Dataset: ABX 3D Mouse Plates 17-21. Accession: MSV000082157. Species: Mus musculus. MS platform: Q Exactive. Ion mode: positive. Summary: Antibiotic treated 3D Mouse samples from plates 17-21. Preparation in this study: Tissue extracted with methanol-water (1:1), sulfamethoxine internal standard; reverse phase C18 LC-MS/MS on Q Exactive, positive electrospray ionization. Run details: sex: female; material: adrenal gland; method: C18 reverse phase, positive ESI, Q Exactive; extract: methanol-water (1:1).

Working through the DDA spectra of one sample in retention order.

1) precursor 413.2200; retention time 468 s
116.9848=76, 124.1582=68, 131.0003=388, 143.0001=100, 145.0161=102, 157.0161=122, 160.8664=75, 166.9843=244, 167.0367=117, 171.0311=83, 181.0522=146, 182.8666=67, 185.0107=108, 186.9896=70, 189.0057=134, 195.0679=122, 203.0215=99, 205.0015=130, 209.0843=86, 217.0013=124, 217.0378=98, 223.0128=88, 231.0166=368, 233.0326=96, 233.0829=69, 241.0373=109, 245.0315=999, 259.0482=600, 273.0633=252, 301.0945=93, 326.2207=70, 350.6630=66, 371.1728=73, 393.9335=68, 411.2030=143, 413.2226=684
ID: Unknown.

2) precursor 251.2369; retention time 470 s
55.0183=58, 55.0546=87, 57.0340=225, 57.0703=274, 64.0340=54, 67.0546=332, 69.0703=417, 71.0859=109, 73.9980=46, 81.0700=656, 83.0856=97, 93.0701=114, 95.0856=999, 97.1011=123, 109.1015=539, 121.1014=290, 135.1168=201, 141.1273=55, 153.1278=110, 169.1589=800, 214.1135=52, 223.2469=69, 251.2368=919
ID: Ion formula C17H31O+; adduct and structure open. Likely class: Organooxygen compounds.
Fragment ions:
- 55.0183 C3H3O+
- 55.0546 C4H7+
- 57.0340 C3H5O+
- 57.0703 C4H9+
- 67.0546 C5H7+
- 69.0703 C5H9+
- 71.0859 C5H11+
- 81.0700 C6H9+
- 83.0856 C6H11+
- 93.0701 C7H9+
- 95.0856 C7H11+
- 97.1011 C7H13+
- 109.1015 C8H13+
- 121.1014 C9H13+
- 135.1168 C10H15+
- 141.1273 C9H17O+
- 153.1278 C10H17O+ (loss of C7H14)
- 169.1589 C11H21O+ (loss of C6H10)
- 251.2368 C17H31O+ (precursor)

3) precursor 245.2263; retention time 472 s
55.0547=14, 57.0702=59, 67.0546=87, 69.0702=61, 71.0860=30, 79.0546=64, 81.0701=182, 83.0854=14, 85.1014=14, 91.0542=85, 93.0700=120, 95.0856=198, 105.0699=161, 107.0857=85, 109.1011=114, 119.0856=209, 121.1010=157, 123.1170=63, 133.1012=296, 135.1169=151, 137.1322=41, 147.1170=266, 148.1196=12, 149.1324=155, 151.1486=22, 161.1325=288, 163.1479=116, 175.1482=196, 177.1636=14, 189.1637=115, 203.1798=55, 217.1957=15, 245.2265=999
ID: Ion formula C18H29+; adduct and structure open.
Fragment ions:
- 55.0547 C4H7+
- 57.0702 C4H9+
- 67.0546 C5H7+
- 69.0702 C5H9+
- 71.0860 C5H11+
- 79.0546 C6H7+
- 81.0701 C6H9+
- 83.0854 C6H11+
- 85.1014 C6H13+
- 91.0542 C7H7+
- 93.0700 C7H9+
- 95.0856 C7H11+
- 105.0699 C8H9+
- 107.0857 C8H11+
- 109.1011 C8H13+
- 119.0856 C9H11+
- 121.1010 C9H13+
- 123.1170 C9H15+
- 133.1012 C10H13+
- 135.1169 C10H15+
- 137.1322 C10H17+
- 147.1170 C11H15+ (loss of C7H14)
- 149.1324 C11H17+ (loss of C7H12)
- 151.1486 C11H19+ (loss of C7H10)
- 161.1325 C12H17+ (loss of C6H12)
- 163.1479 C12H19+ (loss of C6H10)
- 175.1482 C13H19+ (loss of C5H10)
- 177.1636 C13H21+ (loss of C5H8)
- 189.1637 C14H21+ (loss of C4H8)
- 203.1798 C15H23+ (loss of C3H6)
- 217.1957 C16H25+ (loss of C2H4)
- 245.2265 C18H29+ (precursor)

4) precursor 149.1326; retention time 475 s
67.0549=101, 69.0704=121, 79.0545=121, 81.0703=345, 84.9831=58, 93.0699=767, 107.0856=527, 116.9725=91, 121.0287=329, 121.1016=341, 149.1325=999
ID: Ion formula C11H17+; adduct and structure open.
Fragment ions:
- 67.0549 C5H7+ (loss of C6H10)
- 69.0704 C5H9+ (loss of C6H8)
- 79.0545 C6H7+ (loss of C5H10)
- 81.0703 C6H9+ (loss of C5H8)
- 93.0699 C7H9+ (loss of C4H8)
- 107.0856 C8H11+ (loss of C3H6)
- 121.1016 C9H13+ (loss of C2H4)
- 149.1325 C11H17+ (precursor)

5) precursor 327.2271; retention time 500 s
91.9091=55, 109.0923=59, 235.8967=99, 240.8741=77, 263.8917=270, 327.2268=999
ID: Not annotated.
